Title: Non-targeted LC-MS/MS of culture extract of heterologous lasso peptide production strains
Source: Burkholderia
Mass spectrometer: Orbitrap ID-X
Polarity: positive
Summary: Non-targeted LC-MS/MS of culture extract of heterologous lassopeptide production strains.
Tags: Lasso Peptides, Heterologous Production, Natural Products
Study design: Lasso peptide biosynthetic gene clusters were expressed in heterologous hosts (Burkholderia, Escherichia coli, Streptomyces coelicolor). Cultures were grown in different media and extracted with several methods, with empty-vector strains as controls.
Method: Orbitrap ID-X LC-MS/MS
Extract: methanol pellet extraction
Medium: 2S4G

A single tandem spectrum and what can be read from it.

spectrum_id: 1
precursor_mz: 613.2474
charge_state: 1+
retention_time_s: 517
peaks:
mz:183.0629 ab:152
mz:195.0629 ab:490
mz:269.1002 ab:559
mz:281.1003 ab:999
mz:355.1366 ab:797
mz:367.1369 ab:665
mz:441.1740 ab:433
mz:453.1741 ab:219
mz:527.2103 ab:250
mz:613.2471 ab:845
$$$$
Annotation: Unassigned.
